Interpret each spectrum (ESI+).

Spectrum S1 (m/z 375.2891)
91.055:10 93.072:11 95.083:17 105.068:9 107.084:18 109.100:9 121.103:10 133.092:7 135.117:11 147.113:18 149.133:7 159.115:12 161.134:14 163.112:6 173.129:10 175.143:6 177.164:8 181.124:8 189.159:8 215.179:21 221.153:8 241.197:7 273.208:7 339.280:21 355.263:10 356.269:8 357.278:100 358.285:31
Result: Composition C24H39O3+; not identified further. Likely class: Steroids and steroid derivatives. (p = 1.00). Retention 4.4 min.
Peaks: 358.285: C24H38O2+•; 357.278: C24H37O2+; 221.153: C14H21O2+; 215.179: C16H23+; 177.164: C13H21+; 163.112: C11H15O+; 107.084: C8H11+; 91.055: C7H7+

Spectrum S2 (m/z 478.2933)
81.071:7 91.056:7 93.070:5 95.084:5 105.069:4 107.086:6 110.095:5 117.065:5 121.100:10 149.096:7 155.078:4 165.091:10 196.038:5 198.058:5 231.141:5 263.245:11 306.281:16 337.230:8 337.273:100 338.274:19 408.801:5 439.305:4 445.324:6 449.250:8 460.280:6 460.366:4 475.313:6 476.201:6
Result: Lipid: LPE 18:2 (C23H44NO7P, [M+H]+). Retention 4.4 min.
Peaks: 460.280: C23H43NO6P+; 337.273: C21H37O3+; 165.091: C10H13O2+; 149.096: C10H13O+; 110.095: C7H12N+; 107.086: C8H11+; 105.069: C8H9+; 93.070: C7H9+

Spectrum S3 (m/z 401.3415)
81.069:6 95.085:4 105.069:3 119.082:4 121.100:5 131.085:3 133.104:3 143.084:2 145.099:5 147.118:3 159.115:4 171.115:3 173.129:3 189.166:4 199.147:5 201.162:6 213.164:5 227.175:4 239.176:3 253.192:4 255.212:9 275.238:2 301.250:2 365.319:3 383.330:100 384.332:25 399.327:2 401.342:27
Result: Composition C27H45O2+; not identified further. Possibly formed in the source. (p = 1.00). Retention 4.5 min.
Peaks: 401.342: precursor; 383.330: C27H43O+; 213.164: C16H21+; 199.147: C15H19+; 121.100: C9H13+; 81.069: C6H9+

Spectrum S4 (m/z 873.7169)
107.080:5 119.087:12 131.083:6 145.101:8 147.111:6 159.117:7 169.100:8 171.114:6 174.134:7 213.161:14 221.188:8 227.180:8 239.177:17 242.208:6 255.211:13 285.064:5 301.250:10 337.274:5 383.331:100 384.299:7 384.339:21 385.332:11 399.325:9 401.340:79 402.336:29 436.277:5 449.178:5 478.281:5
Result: Composition C54H97O8+; not identified further. (p = 0.92). Retention 4.5 min.
Peaks: 401.340: C27H45O2+; 399.325: C27H43O2+; 384.339: C27H44O+•; 383.331: C27H43O+; 337.274: C21H37O3+; 301.250: C21H33O+; 255.211: C19H27+; 227.180: C17H23+; 169.100: C13H13+; 159.117: C12H15+; 145.101: C11H13+

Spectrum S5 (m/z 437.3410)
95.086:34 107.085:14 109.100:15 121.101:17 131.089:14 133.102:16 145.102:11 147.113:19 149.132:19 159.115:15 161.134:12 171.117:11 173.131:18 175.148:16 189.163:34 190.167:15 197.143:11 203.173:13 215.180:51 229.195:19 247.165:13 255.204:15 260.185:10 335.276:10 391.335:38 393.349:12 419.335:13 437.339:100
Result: Composition C30H45O2+; not identified further. Likely class: Prenol lipids. (p = 0.99). Retention 4.8 min.
Peaks: 437.339: precursor; 393.349: C29H45+; 391.335: C29H43+; 229.195: C17H25+; 215.180: C16H23+; 189.163: C14H21+; 175.148: C13H19+; 173.131: C13H17+; 171.117: C13H15+; 149.132: C11H17+; 145.102: C11H13+; 121.101: C9H13+; 109.100: C8H13+; 107.085: C8H11+

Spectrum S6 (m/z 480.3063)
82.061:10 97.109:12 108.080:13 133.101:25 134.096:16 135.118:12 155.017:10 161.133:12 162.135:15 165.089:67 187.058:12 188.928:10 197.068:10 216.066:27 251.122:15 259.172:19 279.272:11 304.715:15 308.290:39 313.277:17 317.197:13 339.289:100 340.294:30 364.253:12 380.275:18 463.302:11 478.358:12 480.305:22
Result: Level 3: LPE 18:1 | C23H46NO7P | [M+H]+. Retention 4.8 min.
Peaks: 480.305: precursor; 339.289: C21H39O3+; 197.068: C9H11NO4+•; 134.096: C9H12N+; 133.101: C10H13+; 108.080: C7H10N+

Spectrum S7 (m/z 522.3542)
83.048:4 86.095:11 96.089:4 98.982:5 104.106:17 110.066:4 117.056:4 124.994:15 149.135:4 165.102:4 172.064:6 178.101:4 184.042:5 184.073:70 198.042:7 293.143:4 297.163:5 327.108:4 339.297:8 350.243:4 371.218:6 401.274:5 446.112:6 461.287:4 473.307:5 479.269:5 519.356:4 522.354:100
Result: Lipid: LPC 18:1 (C26H52NO7P, [M+H]+). Retention 5.0 min.
Peaks: 522.354: precursor; 371.218: C16H36O7P+; 350.243: C17H37NO4P+; 184.073: C5H15NO4P+; 104.106: C5H14NO+; 83.048: C5H7O+

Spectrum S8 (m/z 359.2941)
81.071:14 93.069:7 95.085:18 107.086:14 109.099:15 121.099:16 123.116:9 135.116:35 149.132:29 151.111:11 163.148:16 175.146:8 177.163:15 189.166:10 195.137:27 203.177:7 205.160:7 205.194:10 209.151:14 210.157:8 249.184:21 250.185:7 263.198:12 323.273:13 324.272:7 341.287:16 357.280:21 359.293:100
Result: Composition C24H39O2+; not identified further. Likely class: Steroids and steroid derivatives. (p = 1.00). Retention 5.0 min.
Peaks: 359.293: precursor; 323.273: C24H35+; 249.184: C16H25O2+; 205.194: C15H25+; 195.137: C12H19O2+; 177.163: C13H21+; 163.148: C12H19+; 151.111: C10H15O+; 149.132: C11H17+; 135.116: C10H15+; 123.116: C9H15+; 107.086: C8H11+; 95.085: C7H11+; 93.069: C7H9+
